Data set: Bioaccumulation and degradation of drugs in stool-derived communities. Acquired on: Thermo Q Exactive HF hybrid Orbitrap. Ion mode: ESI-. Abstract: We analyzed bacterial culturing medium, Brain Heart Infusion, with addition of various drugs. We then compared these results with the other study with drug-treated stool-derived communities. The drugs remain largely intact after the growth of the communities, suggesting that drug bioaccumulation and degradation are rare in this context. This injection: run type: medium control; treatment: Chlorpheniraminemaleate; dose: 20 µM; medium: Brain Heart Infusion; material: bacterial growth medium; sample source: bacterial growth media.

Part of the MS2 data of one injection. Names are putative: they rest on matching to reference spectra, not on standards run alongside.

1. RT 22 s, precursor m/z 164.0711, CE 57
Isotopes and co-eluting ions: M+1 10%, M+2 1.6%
61.987 / 9
72.008 / 37 = C2H2NO2- (loss of C7H8)
83.997 / 8
87.914 / 7
104.926 / 8
134.893 / 9
147.044 / 100 = C9H7O2- (loss of NH3)
164.071 / 70 = precursor
Annotation?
[M-H]- of C9H11NO2: Phenylalanine, NC(Cc1ccccc1)C(=O)O. Class: Carboxylic acids and derivatives. Confidence 0.95.
Chance of each structure for C9H11NO2 [M-H]-: 95% Phenylalanine, NC(Cc1ccccc1)C(=O)O | 5% not listed

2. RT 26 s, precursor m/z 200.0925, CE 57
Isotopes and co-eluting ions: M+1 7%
128.107 / 8 = C7H14NO- (loss of C2O3)
130.086 / 40 = C6H12NO2- (loss of C3H2O2)
156.102 / 100 = C8H14NO2- (loss of CO2)
200.092 / 4 = precursor
Identity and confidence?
C9H14NO4-; most likely C9H15NO4 as [M-H]-. No structure assigned. Confidence 0.99.
Chance of each structure for C9H15NO4 [M-H]-: 10% 4-methyl-2-(2-oxopropanoylamino)pentanoic acid, CC(=O)C(=O)NC(CC(C)C)C(=O)O | 90% not listed

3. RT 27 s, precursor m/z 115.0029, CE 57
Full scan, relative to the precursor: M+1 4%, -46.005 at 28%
71.013 / 100 = C3H3O2- (loss of CO2)
115.003 / 8 = precursor
Identity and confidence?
Ion formula C4H3O4-; adduct and structure open. Confidence 0.97.

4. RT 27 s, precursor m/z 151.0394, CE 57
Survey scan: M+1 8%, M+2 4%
82.953 / 12
93.034 / 6 = C6H5O- (loss of C2H2O2)
106.042 / 5
107.049 / 100 = C7H7O- (loss of CO2)
109.028 / 7 = C6H5O2- (loss of C2H2O)
109.040 / 7
123.044 / 9 = C7H7O2- (loss of CO)
124.011 / 5
151.039 / 58 = precursor
Annotation?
C8H7O3-; most likely C8H8O3 as [M-H]-. No structure assigned. Confidence 0.96.
Chance of each structure for C8H8O3 [M-H]-: 19% 4-hydroxyphenylacetic acid, O=C(O)Cc1ccc(O)cc1 | 3% Mandelic acid, O=C(O)C(O)c1ccccc1 | 78% not listed

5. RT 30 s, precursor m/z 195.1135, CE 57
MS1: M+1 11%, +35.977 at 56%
56.042 / 5
76.001 / 6
78.999 / 6
79.956 / 12
81.952 / 9
108.032 / 14
130.992 / 26
137.035 / 63 = C6H5N2O2- (loss of C4H10)
151.087 / 45 = C8H11N2O- (loss of C2H4O)
168.925 / 7
195.114 / 100 = precursor
Identity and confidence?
C10H15N2O2-; most likely C10H16N2O2 as [M-H]-. No structure assigned. Confidence 0.95.
Chance of each structure for C10H16N2O2 [M-H]-: 13% CC(C)Cc1ncc(C(C)O)[nH]c1=O (in silico) | 5% CCC(C)c1ncc(C(C)O)[nH]c1=O (in silico) | 4% CC(C)Cc1cnc(C(C)O)c(=O)[nH]1 (in silico) | 78% not listed

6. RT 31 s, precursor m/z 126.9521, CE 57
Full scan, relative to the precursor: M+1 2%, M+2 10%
63.961 / 6
79.956 / 100
80.964 / 54 = HO3S- (loss of CH2S)
83.049 / 7
126.952 / 33 = precursor
What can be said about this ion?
CH3O3S2-; most likely CH4O3S2 as [M-H]-. No structure assigned. Confidence 0.99.
Chance of each structure for CH4O3S2 [M-H]-: 38% sulfanylmethanesulfonic acid, O=S(=O)(O)CS | 37% sulfosulfanylmethane, CSS(=O)(=O)O | 25% not listed

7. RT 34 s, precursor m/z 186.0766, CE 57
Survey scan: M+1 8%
114.092 / 8 = C6H12NO- (loss of C2O3)
116.071 / 17 = C5H10NO2- (loss of C3H2O2)
130.086 / 30 = C6H12NO2- (loss of C2O2)
142.033 / 14
142.087 / 100 = C7H12NO2- (loss of CO2)
Best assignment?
C8H12NO4-; most likely C8H13NO4 as [M-H]-. No structure assigned. Class: Carboxylic acids and derivatives. Confidence 0.99.
Chance of each structure for C8H13NO4 [M-H]-: 13% 3-methyl-2-(2-oxopropanoylamino)butanoic acid, CC(=O)C(=O)NC(C(=O)O)C(C)C | 6% CCC(C)C(NC(=O)C=O)C(=O)O (in silico) | 4% CC(C)CC(NC(=O)C=O)C(=O)O (in silico) | 3% CC(C)C(=O)C(=O)NC(C)C(=O)O (in silico) | 74% not listed

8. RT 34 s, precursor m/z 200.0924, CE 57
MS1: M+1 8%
63.005 / 6
71.013 / 13 = C3H3O2-
94.035 / 8
99.925 / 17
115.003 / 33 = C4H3O4- (loss of C5H11N)
127.841 / 8
128.107 / 7 = C7H14NO- (loss of C2O3)
130.087 / 20 = C6H12NO2- (loss of C3H2O2)
152.122 / 7
156.102 / 100 = C8H14NO2- (loss of CO2)
Which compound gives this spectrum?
C9H14NO4-; most likely C9H15NO4 as [M-H]-. No structure assigned. Class: Carboxylic acids and derivatives. Confidence 0.98.
Chance of each structure for C9H15NO4 [M-H]-: 18% 2-(cyclopentylamino)butanedioic acid, O=C(O)CC(NC1CCCC1)C(=O)O | 7% 2-piperidin-1-ylbutanedioic acid, O=C(O)CC(C(=O)O)N1CCCCC1 | 75% not listed

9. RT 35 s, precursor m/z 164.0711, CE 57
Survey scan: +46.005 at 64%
72.008 / 42 = C2H2NO2- (loss of C7H8)
120.045 / 23 = C7H6NO- (loss of C2H4O)
129.166 / 15
147.044 / 100 = C9H7O2- (loss of NH3)
164.071 / 94 = precursor
Best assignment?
Ion formula C9H10NO2-; adduct and structure open. Class: Carboxylic acids and derivatives. Possibly formed in the source. Confidence 1.00.

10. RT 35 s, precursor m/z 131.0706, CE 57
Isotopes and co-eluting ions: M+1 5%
69.033 / 9 = C4H5O- (loss of C2H6O2)
77.059 / 5 = C3H9O2- (loss of C3H2O)
82.053 / 5
85.065 / 100 = C5H9O- (loss of CH2O2)
117.085 / 5
131.071 / 66 = precursor
Which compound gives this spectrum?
Ion formula C6H11O3-; adduct and structure open. Confidence 1.00.

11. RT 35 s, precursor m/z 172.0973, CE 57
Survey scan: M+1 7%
88.039 / 8 = C3H6NO2- (loss of C5H8O)
116.071 / 6 = C5H10NO2- (loss of C3H4O)
128.071 / 6 = C6H10NO2- (loss of C2H4O)
130.087 / 100 = C6H12NO2- (loss of C2H2O)
172.097 / 25 = precursor
Identity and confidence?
C8H14NO3-; most likely C8H15NO3 as [M-H]-. No structure assigned. Class: Carboxylic acids and derivatives. Confidence 0.99.
Chance of each structure for C8H15NO3 [M-H]-: 44% N-acetyl-l-leucine, CC(=O)NC(CC(C)C)C(=O)O | 8% N-Acetyl-allo-isoleucine, CCC(C)C(NC(C)=O)C(=O)O | 48% not listed

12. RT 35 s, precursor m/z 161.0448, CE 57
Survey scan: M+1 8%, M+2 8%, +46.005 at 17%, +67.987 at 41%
73.028 / 55 = C3H5O2- (loss of C3H4O3)
89.024 / 100 = C3H5O3- (loss of C3H4O2)
113.022 / 18 = C5H5O3- (loss of CH4O2)
122.893 / 57
Best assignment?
Ion formula C6H9O5-; adduct and structure open. Confidence 0.99.

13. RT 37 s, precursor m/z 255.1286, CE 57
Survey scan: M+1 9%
57.975 / 23 = CNS-
64.890 / 7
66.009 / 65
104.937 / 8
111.030 / 11
143.003 / 35
152.077 / 8
255.129 / 100 = precursor
What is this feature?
C11H19N4OS-; most likely C11H20N4OS as [M-H]-. No structure assigned. Confidence 0.95.

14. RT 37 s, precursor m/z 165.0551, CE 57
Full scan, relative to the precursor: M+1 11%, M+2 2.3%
59.049 / 5
72.992 / 33 = C2HO3- (loss of C7H8)
79.957 / 7
84.011 / 4
101.039 / 9 = C8H5- (loss of CH2O2 + H2O)
116.995 / 6
119.049 / 41 = C8H7O- (loss of CH2O2)
121.029 / 7 = C7H5O2- (loss of C2H4O)
147.044 / 100 = C9H7O2- (loss of H2O)
165.055 / 49 = precursor
Identity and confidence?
Ion formula C9H9O3-; adduct and structure open. Confidence 1.00.

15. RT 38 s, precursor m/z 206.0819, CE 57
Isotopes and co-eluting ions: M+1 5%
50.983 / 11
58.029 / 34 = C2H4NO-
73.966 / 12
147.045 / 27 = C9H7O2- (loss of C2H5NO)
164.071 / 100 = C9H10NO2- (loss of C2H2O)
206.081 / 75 = precursor
Annotation?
Ion formula C11H12NO3-; adduct and structure open. Class: Carboxylic acids and derivatives. Confidence 1.00.

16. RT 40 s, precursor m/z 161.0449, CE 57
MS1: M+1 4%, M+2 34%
71.049 / 23 = C4H7O- (loss of C2H2O4)
73.028 / 12 = C3H5O2- (loss of C3H4O3)
87.008 / 100 = C3H3O3- (loss of C3H6O2)
99.044 / 32 = C5H7O2- (loss of CH2O3)
115.040 / 6 = C5H7O3- (loss of CH2O2)
116.928 / 5
161.045 / 56 = precursor
Annotation?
Ion formula C6H9O5-; adduct and structure open. Confidence 1.00.

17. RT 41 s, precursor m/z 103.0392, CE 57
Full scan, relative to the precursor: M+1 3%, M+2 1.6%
55.058 / 7
57.034 / 74 = C3H5O- (loss of CH2O2)
58.995 / 22
59.013 / 21 = C2H3O2- (loss of C2H4O)
96.940 / 8
103.039 / 100 = precursor
Which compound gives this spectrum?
Ion formula C4H7O3-; adduct and structure open. Confidence 0.99.

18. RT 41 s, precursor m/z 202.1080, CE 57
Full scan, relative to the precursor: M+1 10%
99.925 / 7
116.928 / 8
130.087 / 17 = C6H12NO2- (loss of C3H4O2)
158.118 / 16 = C8H16NO2- (loss of CO2)
202.108 / 100 = precursor
What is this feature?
C9H16NO4-; most likely C9H17NO4 as [M-H]-. No structure assigned. Class: Carboxylic acids and derivatives. Confidence 0.98.

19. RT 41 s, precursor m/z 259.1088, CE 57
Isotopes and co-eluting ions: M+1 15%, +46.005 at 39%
53.049 / 3
84.008 / 9 = C3H2NO2-
97.040 / 10 = C4H5N2O-
124.039 / 7 = C6H6NO2-
125.035 / 48 = C5H5N2O2-
153.066 / 50 = C7H9N2O2- (*C1N=C(O)C2CCCN2C1=O)
259.109 / 100 = precursor
Identity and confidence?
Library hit: cyclo(tyrosyl-prolyl); C14H16N2O3; [M-H]-; C1(O)=NC(Cc2ccc(O)cc2)C(=O)N2CCCC12. A positional isomer or stereoisomer could give the same spectrum. Compound class: Organic acids and derivatives > Carboxylic acids and derivatives.

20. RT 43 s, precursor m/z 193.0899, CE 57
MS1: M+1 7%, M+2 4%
79.956 / 100
80.964 / 5 = HO3S-
193.090 / 93 = precursor
Annotation?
C8H17O3S-; most likely C8H18O3S as [M-H]-. No structure assigned. Class: Organic sulfonic acids and derivatives. Confidence 0.93.
Chance of each structure for C8H18O3S [M-H]-: 48% octane-1-sulfonic acid, CCCCCCCCS(=O)(=O)O | 52% not listed

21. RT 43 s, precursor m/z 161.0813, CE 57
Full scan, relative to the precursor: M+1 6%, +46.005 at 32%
59.013 / 41 = C2H3O2-
62.950 / 8
71.050 / 50 = C4H7O- (loss of C3H6O3)
73.028 / 17 = C3H5O2- (loss of C4H8O2)
87.008 / 100 = C3H3O3- (loss of C4H10O)
91.910 / 9
99.044 / 86 = C5H7O2- (loss of C2H6O2)
115.039 / 27 = C5H7O3- (loss of C2H6O)
117.054 / 25 = C5H9O3- (loss of C2H4O)
141.062 / 10
161.081 / 83 = precursor
What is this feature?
Ion formula C7H13O4-; adduct and structure open. Confidence 0.97.
Chance of each structure: 4% Mycarose, CC(O)C(O)C(C)(O)CC=O as [M-H]- | 4% 3-hydroxy-2,2-dimethylbutanal, CC(O)C(C)(C)C=O as [M+HCOO]- | 3% 2-but-1-enoxyethanol, CCC=COCCO as [M+HCOO]- | 89% not listed

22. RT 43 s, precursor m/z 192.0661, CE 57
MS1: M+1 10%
61.987 / 11
66.996 / 5
74.024 / 28 = C2H4NO2-
91.054 / 18 = C7H7-
101.032 / 6
110.055 / 6
135.045 / 7 = C8H7O2- (loss of C2H3NO)
145.862 / 22
147.045 / 25 = C9H7O2- (loss of CH3NO)
148.076 / 11 = C9H10NO- (loss of CO2)
163.872 / 18
192.066 / 100 = precursor
What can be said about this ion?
Ion formula C10H10NO3-; adduct and structure open. Class: Carboxylic acids and derivatives. Confidence 0.99.
